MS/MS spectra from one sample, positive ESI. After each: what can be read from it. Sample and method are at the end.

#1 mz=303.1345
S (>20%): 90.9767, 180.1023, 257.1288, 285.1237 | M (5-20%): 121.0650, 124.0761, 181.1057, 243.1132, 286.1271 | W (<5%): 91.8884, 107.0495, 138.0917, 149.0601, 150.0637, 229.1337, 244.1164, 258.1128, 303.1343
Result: The ion is C16H19N2O4+. (p = 0.99). RT = 198 s.
Peaks:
  303.1343 = C16H19N2O4+ precursor
  285.1237 = C16H17N2O3+
  258.1128 = C15H16NO3+
  257.1288 = C15H17N2O2+
  243.1132 = C14H15N2O2+
  180.1023 = C10H14NO2+
  138.0917 = C8H12NO+
  124.0761 = C7H10NO+
  121.0650 = C8H9O+

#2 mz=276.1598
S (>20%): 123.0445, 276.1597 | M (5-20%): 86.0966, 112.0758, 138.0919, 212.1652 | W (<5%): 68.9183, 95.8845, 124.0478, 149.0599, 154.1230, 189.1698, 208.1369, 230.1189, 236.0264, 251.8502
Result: Likely formula C16H21NO3 ([M+H]+, ion C16H22NO3+). (p = 0.96). RT = 213 s.
Peaks:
  276.1597 = C16H22NO3+ precursor
  230.1189 = C14H16NO2+
  154.1230 = C9H16NO+
  149.0599 = C9H9O2+
  138.0919 = C8H12NO+
  123.0445 = C7H7O2+
  112.0758 = C6H10NO+
  86.0966 = C5H12N+
Ranked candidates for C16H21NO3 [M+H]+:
  O=C(C=CCCc1ccc(O)c(O)c1)N1CCCCC1 (in silico): 21%
  not listed: 79%

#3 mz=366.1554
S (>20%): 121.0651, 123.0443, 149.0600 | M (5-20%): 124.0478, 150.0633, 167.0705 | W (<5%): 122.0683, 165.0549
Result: Likely formula C18H20O7 ([M+NH4]+, ion C18H24NO7+). (p = 0.93). RT = 182 s.
Peaks:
  167.0705 = C9H11O3+
  149.0600 = C9H9O2+
  123.0443 = C7H7O2+
  121.0651 = C8H9O+

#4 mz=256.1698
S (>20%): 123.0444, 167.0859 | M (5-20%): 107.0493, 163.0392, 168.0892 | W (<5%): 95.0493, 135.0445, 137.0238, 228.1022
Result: The ion is C17H22NO+. Likely class: Benzene and substituted derivatives. (p = 0.95). RT = 204 s.
Peaks:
  167.0859 = C13H11+
  107.0493 = C7H7O+
  95.0493 = C6H7O+

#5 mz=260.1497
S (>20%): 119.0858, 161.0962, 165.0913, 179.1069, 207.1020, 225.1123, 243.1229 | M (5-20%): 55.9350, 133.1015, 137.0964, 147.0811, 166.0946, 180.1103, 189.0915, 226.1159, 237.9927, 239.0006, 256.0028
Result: The ion is C12H22NO5+. (p = 1.00). RT = 161 s.
Peaks:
  243.1229 = C12H19O5+
  225.1123 = C12H17O4+
  207.1020 = C12H15O3+
  189.0915 = C12H13O2+
  179.1069 = C11H15O2+
  165.0913 = C10H13O2+
  161.0962 = C11H13O+
  147.0811 = C10H11O+
  137.0964 = C9H13O+
  133.1015 = C10H13+
  119.0858 = C9H11+

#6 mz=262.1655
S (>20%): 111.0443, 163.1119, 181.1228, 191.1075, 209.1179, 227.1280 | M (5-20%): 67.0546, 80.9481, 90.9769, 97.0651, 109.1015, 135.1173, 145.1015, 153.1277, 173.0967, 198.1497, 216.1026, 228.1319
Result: Likely formula C12H20O5 ([M+NH4]+, ion C12H24NO5+). (p = 0.96). RT = 196 s.
Peaks:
  227.1280 = C12H19O4+
  209.1179 = C12H17O3+
  198.1497 = C11H20NO2+
  191.1075 = C12H15O2+
  181.1228 = C11H17O2+
  173.0967 = C12H13O+
  163.1119 = C11H15O+
  153.1277 = C10H17O+
  145.1015 = C11H13+
  135.1173 = C10H15+
  111.0443 = C6H7O2+
  109.1015 = C8H13+
  97.0651 = C6H9O+
  67.0546 = C5H7+
Ranked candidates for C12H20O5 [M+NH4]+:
  4-Oxododecanedioic acid, O=C(O)CCCCCCCC(=O)CCC(=O)O: 30%
  6-Oxododecanedioic acid, O=C(O)CCCCCC(=O)CCCCC(=O)O: 4%
  not listed: 66%

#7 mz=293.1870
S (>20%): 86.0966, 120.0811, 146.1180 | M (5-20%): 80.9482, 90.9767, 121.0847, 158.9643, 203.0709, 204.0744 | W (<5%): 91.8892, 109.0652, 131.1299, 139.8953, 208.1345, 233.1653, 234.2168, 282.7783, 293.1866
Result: Likely formula C16H24N2O3 ([M+H]+, ion C16H25N2O3+). (p = 0.97). RT = 184 s.
Peaks:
  293.1866 = C16H25N2O3+ precursor
  146.1180 = C7H16NO2+
  120.0811 = C8H10N+
  86.0966 = C5H12N+
Ranked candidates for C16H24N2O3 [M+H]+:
  COC(=O)C(CC(C)C)NC(=O)C(N)Cc1ccccc1: 35%
  not listed: 65%

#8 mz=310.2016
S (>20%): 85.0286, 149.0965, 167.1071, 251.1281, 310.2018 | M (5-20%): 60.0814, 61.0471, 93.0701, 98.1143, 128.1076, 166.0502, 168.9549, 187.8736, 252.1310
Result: Level 3: CAR 10:3 | C17H27NO4 | [M+H]+. The chain is known only by its carbons and double bonds. RT = 195 s.
Peaks:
  310.2018 = C17H28NO4+ precursor
  251.1281 = C14H19O4+
  167.1071 = C10H15O2+
  166.0502 = C8H8NO3+
  149.0965 = C10H13O+
  128.1076 = C7H14NO+
  93.0701 = C7H9+
  85.0286 = C4H5O2+
  60.0814 = C3H10N+

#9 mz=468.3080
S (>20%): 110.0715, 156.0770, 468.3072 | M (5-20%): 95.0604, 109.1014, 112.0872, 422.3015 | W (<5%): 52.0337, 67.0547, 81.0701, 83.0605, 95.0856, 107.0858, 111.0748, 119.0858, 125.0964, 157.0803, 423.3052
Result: Likely formula C24H41N3O6 ([M+H]+, ion C24H42N3O6+). (p = 0.94). RT = 198 s.
Peaks:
  468.3072 = C24H42N3O6+ precursor
  422.3015 = C23H40N3O4+
  156.0770 = C6H10N3O2+
  125.0964 = C8H13O+
  112.0872 = C5H10N3+
  110.0715 = C5H8N3+
  109.1014 = C8H13+
  95.0604 = C5H7N2+
  83.0605 = C4H7N2+
  67.0547 = C5H7+

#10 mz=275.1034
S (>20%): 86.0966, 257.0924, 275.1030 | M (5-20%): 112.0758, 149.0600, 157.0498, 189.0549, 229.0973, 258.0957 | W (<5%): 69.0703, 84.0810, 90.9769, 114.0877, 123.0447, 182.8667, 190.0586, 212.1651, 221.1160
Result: The ion is C14H15N2O4+. (p = 0.91). RT = 216 s.
Peaks:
  275.1030 = C14H15N2O4+ precursor
  257.0924 = C14H13N2O3+
  229.0973 = C13H13N2O2+
  189.0549 = C11H9O3+
  157.0498 = C7H9O4+
  149.0600 = C9H9O2+
  123.0447 = C7H7O2+
  112.0758 = C6H10NO+
  84.0810 = C5H10N+
  69.0703 = C5H9+

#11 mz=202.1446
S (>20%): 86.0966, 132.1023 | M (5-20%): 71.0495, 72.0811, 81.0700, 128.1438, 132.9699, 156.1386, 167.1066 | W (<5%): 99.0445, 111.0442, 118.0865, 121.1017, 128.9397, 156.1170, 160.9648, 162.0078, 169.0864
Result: Likely formula C10H19NO3 ([M+H]+, ion C10H20NO3+). Likely class: Carboxylic acids and derivatives. (p = 0.95). RT = 190 s.
Peaks:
  167.1066 = C10H15O2+
  156.1386 = C9H18NO+
  132.1023 = C6H14NO2+
  128.1438 = C8H18N+
  86.0966 = C5H12N+
  81.0700 = C6H9+
  72.0811 = C4H10N+
  71.0495 = C4H7O+

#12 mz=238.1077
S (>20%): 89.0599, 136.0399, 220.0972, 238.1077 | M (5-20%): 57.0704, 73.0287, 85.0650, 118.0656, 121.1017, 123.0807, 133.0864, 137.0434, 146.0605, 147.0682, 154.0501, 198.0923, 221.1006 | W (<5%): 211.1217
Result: Likely formula C12H15NO4 ([M+H]+, ion C12H16NO4+). Likely class: Benzene and substituted derivatives. (p = 0.96). RT = 207 s.
Peaks:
  238.1077 = C12H16NO4+ precursor
  220.0972 = C12H14NO3+
  154.0501 = C7H8NO3+
  147.0682 = C9H9NO+•
  146.0605 = C9H8NO+
  136.0399 = C7H6NO2+
  133.0864 = C6H13O3+
  123.0807 = C8H11O+
  121.1017 = C9H13+
  118.0656 = C8H8N+
  89.0599 = C4H9O2+
  85.0650 = C5H9O+
  73.0287 = C3H5O2+
  57.0704 = C4H9+
Ranked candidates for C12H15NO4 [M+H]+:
  2-hydroxy-5-(pentanoylamino)benzoic acid, CCCCC(=O)Nc1ccc(O)c(C(=O)O)c1 (in silico): 19%
  not listed: 81%

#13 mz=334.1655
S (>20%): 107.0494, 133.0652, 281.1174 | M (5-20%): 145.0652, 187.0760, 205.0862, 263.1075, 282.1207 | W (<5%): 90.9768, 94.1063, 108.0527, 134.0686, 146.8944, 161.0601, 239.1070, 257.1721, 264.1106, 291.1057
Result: Likely formula C18H20O5 ([M+NH4]+, ion C18H24NO5+). (p = 0.96). RT = 185 s.
Peaks:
  281.1174 = C18H17O3+
  263.1075 = C18H15O2+
  205.0862 = C12H13O3+
  187.0760 = C12H11O2+
  145.0652 = C10H9O+
  133.0652 = C9H9O+
  107.0494 = C7H7O+

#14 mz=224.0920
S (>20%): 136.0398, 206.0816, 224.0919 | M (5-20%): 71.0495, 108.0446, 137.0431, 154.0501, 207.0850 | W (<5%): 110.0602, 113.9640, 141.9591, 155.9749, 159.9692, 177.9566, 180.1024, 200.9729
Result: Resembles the [M+H]+ spectrum of N-Acetyl Mesalazine (CC(=O)Nc1ccc(O)c(C(=O)O)c1, m/z 196.0604); the precursor differs by +C2H4. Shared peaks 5, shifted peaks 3. That gives C11H13NO4 ([M+H]+). The formula is firmer than the structure. RT = 178 s.
Peaks:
  224.0919 = C11H14NO4+ precursor
  206.0816 = C11H12NO3+
  180.1024 = C10H14NO2+
  154.0501 = C7H8NO3+
  136.0398 = C7H6NO2+
  108.0446 = C6H6NO+

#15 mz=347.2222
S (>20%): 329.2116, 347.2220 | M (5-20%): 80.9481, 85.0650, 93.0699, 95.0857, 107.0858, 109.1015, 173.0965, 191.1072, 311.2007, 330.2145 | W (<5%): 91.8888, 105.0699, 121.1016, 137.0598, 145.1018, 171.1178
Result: Likely formula C21H30O4 ([M+H]+, ion C21H31O4+). (p = 0.91). RT = 199 s.
Peaks:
  347.2220 = C21H31O4+ precursor
  329.2116 = C21H29O3+
  311.2007 = C21H27O2+
  191.1072 = C12H15O2+
  173.0965 = C12H13O+
  171.1178 = C13H15+
  145.1018 = C11H13+
  137.0598 = C8H9O2+
  121.1016 = C9H13+
  109.1015 = C8H13+
  107.0858 = C8H11+
  105.0699 = C8H9+
  95.0857 = C7H11+
  93.0699 = C7H9+
  85.0650 = C5H9O+
Ranked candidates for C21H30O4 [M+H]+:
  CC(=O)C1CCC2C3=CC(=O)C4CC(O)C(O)CC4(C)C3CCC12C: 34%
  CC(=O)C1CCC2C3=CC(=O)C4CC(O)CCC4(C)C3C(O)CC12C: 9%
  CC(=O)C1CCC2C3C(=O)C=C4CC(O)CCC4(C)C3C(O)CC12C: 6%
  CC(=O)C1CCC2C3CCC4=CC(=O)C(O)C(O)C4(C)C3CCC12C: 5%
  not listed: 46%

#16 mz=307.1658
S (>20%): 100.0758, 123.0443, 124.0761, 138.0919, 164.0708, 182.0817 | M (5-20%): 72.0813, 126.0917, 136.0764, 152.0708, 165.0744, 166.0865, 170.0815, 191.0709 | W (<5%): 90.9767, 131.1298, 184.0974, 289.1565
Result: Ion formula probably C16H23N2O4+. (p = 0.77). RT = 175 s.
Peaks:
  191.0709 = C11H11O3+
  182.0817 = C9H12NO3+
  170.0815 = C8H12NO3+
  166.0865 = C9H12NO2+
  164.0708 = C9H10NO2+
  152.0708 = C8H10NO2+
  138.0919 = C8H12NO+
  136.0764 = C8H10NO+
  126.0917 = C7H12NO+
  124.0761 = C7H10NO+
  123.0443 = C7H7O2+
  100.0758 = C5H10NO+
  72.0813 = C4H10N+

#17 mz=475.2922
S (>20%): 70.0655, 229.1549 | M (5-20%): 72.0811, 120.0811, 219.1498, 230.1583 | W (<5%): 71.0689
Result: The ion is C25H39N4O5+. (p = 1.00). RT = 184 s.
Peaks:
  229.1549 = C11H21N2O3+
  219.1498 = C13H19N2O+
  120.0811 = C8H10N+
  72.0811 = C4H10N+
  70.0655 = C4H8N+

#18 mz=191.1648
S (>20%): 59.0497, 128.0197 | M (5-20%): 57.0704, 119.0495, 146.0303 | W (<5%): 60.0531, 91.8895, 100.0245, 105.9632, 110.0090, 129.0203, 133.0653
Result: Likely formula C10H22O3 ([M+H]+, ion C10H23O3+). (p = 0.90). RT = 217 s.
Peaks:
  59.0497 = C3H7O+
  57.0704 = C4H9+
Ranked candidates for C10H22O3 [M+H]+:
  1-(1-butoxypropan-2-yloxy)propan-2-ol, CCCCOCC(C)OCC(C)O: 27%
  2-(2-butoxypropoxy)propan-1-ol, CCCCOC(C)COC(C)CO: 5%
  3-(3-butoxypropoxy)propan-1-ol, CCCCOCCCOCCCO (in silico): 3%
  1-(2-butoxypropoxy)propan-2-ol, CCCCOC(C)COCC(C)O: 3%
  not listed: 62%

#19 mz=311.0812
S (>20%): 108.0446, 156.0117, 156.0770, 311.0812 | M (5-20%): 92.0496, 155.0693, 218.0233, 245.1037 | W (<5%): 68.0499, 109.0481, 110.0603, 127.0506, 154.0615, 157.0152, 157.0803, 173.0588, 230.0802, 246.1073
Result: Sulfadimethoxine, C12H14N4O4S, [M+H]+, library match (level 2). SMILES c1(S(=O)(=O)Nc2cc(OC)nc(OC)n2)ccc(N)cc1 The isomer Sulfadoxine (COc1ncnc(NS(=O)(=O)c2ccc(N)cc2)c1OC) fits about as well. RT = 203 s.
Peaks:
  311.0812 = C12H15N4O4S+ precursor
  245.1037 = C12H13N4O2+
  218.0233 = C6H8N3O4S+
  156.0770 = C6H10N3O2+
  156.0117 = C6H6NO2S+
  154.0615 = C6H8N3O2+
  127.0506 = C5H7N2O2+
  110.0603 = C6H8NO+
  108.0446 = C6H6NO+
  92.0496 = C6H6N+

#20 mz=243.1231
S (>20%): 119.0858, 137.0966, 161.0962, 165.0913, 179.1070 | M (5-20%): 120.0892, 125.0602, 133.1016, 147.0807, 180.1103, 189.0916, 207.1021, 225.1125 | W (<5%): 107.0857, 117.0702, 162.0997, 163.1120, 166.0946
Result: The ion is C12H19O5+. (p = 1.00). RT = 162 s.
Peaks:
  225.1125 = C12H17O4+
  207.1021 = C12H15O3+
  189.0916 = C12H13O2+
  179.1070 = C11H15O2+
  165.0913 = C10H13O2+
  163.1120 = C11H15O+
  161.0962 = C11H13O+
  147.0807 = C10H11O+
  137.0966 = C9H13O+
  133.1016 = C10H13+
  125.0602 = C7H9O2+
  119.0858 = C9H11+
  117.0702 = C9H9+

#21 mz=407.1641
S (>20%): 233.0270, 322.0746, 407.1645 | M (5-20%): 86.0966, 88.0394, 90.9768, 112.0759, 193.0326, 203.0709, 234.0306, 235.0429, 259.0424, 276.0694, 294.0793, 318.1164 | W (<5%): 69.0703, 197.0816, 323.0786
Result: Likely formula C20H26N2O5S ([M+H]+, ion C20H27N2O5S+). (p = 0.95). RT = 189 s.
Peaks:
  407.1645 = C20H27N2O5S+ precursor
  322.0746 = C15H16NO5S+
  318.1164 = C17H20NO3S+
  294.0793 = C14H16NO4S+
  276.0694 = C14H14NO3S+
  259.0424 = C14H11O3S+
  235.0429 = C12H11O3S+
  233.0270 = C12H9O3S+
  203.0709 = C12H11O3+
  197.0816 = C10H13O4+
  193.0326 = C10H9O2S+
  112.0759 = C6H10NO+
  88.0394 = C3H6NO2+
  86.0966 = C5H12N+
  69.0703 = C5H9+

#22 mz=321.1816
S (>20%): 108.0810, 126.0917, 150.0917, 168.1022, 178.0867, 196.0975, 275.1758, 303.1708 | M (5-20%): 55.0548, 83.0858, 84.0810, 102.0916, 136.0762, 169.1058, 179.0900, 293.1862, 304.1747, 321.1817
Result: The ion is C17H25N2O4+. (p = 1.00). RT = 199 s.
Peaks:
  321.1817 = C17H25N2O4+ precursor
  303.1708 = C17H23N2O3+
  293.1862 = C16H25N2O3+
  275.1758 = C16H23N2O2+
  196.0975 = C10H14NO3+
  178.0867 = C10H12NO2+
  168.1022 = C9H14NO2+
  150.0917 = C9H12NO+
  136.0762 = C8H10NO+
  126.0917 = C7H12NO+
  108.0810 = C7H10N+
  102.0916 = C5H12NO+
  84.0810 = C5H10N+
  83.0858 = C6H11+
  55.0548 = C4H7+

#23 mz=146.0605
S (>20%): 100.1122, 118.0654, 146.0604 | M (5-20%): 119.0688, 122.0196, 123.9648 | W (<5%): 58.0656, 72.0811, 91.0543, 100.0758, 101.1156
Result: The ion is C9H8NO+. (p = 1.00). RT = 175 s.
Peaks:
  146.0604 = C9H8NO+ precursor
  118.0654 = C8H8N+
  91.0543 = C7H7+

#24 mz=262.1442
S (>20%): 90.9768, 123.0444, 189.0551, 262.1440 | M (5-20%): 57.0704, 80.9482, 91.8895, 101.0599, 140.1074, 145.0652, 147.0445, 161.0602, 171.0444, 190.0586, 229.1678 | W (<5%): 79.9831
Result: Likely formula C15H19NO3 ([M+H]+, ion C15H20NO3+). Likely class: Phenols. (p = 0.98). RT = 214 s.
Peaks:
  262.1440 = C15H20NO3+ precursor
  189.0551 = C11H9O3+
  161.0602 = C10H9O2+
  147.0445 = C9H7O2+
  145.0652 = C10H9O+
  140.1074 = C8H14NO+
  123.0444 = C7H7O2+
  101.0599 = C5H9O2+
  57.0704 = C4H9+
Ranked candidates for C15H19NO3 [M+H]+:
  CC(C)CNC(=O)C=CC=Cc1ccc(O)c(O)c1 (in silico): 20%
  not listed: 80%

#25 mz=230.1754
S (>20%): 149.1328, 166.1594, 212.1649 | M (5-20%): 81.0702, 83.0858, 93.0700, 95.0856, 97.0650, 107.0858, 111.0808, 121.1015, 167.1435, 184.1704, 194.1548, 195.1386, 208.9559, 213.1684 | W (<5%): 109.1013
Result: Likely formula C12H23NO3 ([M+H]+, ion C12H24NO3+). (p = 0.96). RT = 212 s.
Peaks:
  212.1649 = C12H22NO2+
  195.1386 = C12H19O2+
  194.1548 = C12H20NO+
  184.1704 = C11H22NO+
  167.1435 = C11H19O+
  166.1594 = C11H20N+
  149.1328 = C11H17+
  121.1015 = C9H13+
  111.0808 = C7H11O+
  109.1013 = C8H13+
  107.0858 = C8H11+
  97.0650 = C6H9O+
  95.0856 = C7H11+
  93.0700 = C7H9+
  83.0858 = C6H11+
  81.0702 = C6H9+
Ranked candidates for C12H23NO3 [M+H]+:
  12-amino-12-oxododecanoic acid, NC(=O)CCCCCCCCCCC(=O)O (in silico): 21%
  not listed: 79%

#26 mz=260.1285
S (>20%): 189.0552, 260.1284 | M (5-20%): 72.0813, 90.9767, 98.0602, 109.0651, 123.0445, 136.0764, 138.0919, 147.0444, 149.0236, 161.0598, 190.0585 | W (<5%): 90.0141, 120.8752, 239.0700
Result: Likely formula C15H17NO3 ([M+H]+, ion C15H18NO3+). (p = 0.95). RT = 199 s.
Peaks:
  260.1284 = C15H18NO3+ precursor
  189.0552 = C11H9O3+
  161.0598 = C10H9O2+
  149.0236 = C8H5O3+
  147.0444 = C9H7O2+
  138.0919 = C8H12NO+
  136.0764 = C8H10NO+
  123.0445 = C7H7O2+
  109.0651 = C7H9O+
  98.0602 = C5H8NO+
  72.0813 = C4H10N+
Ranked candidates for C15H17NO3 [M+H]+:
  O=C(C=CC=Cc1ccc(O)c(O)c1)N1CCCC1 (in silico): 17%
  not listed: 83%

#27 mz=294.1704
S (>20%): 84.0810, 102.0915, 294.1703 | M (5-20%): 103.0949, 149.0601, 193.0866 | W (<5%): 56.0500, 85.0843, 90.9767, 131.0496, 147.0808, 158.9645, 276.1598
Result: The ion is C16H24NO4+. (p = 1.00). RT = 170 s.
Peaks:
  294.1703 = C16H24NO4+ precursor
  193.0866 = C11H13O3+
  149.0601 = C9H9O2+
  102.0915 = C5H12NO+
  84.0810 = C5H10N+

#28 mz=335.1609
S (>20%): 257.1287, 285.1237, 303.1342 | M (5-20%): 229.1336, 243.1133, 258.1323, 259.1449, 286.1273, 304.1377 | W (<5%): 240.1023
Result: Likely formula C17H22N2O5 ([M+H]+, ion C17H23N2O5+). (p = 0.99). RT = 195 s.
Peaks:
  303.1342 = C16H19N2O4+
  285.1237 = C16H17N2O3+
  259.1449 = C15H19N2O2+
  257.1287 = C15H17N2O2+
  243.1133 = C14H15N2O2+
  229.1336 = C14H17N2O+

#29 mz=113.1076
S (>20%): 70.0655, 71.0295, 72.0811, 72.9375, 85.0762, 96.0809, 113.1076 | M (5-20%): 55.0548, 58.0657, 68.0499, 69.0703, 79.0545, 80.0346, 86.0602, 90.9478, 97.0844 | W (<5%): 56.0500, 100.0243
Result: The ion is C6H13N2+. (p = 1.00). RT = 213 s.
Peaks:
  113.1076 = C6H13N2+ precursor
  96.0809 = C6H10N+
  85.0762 = C4H9N2+
  72.0811 = C4H10N+
  70.0655 = C4H8N+
  69.0703 = C5H9+
  68.0499 = C4H6N+
  58.0657 = C3H8N+
  56.0500 = C3H6N+
  55.0548 = C4H7+

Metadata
Source: Homo sapiens
Mass spectrometer: Q Exactive
Preparation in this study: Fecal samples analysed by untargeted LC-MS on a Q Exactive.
Clinical group: inflammatory bowel disease
Material: feces
Dataset: IBD Stool Samples Metabolomics
Tags: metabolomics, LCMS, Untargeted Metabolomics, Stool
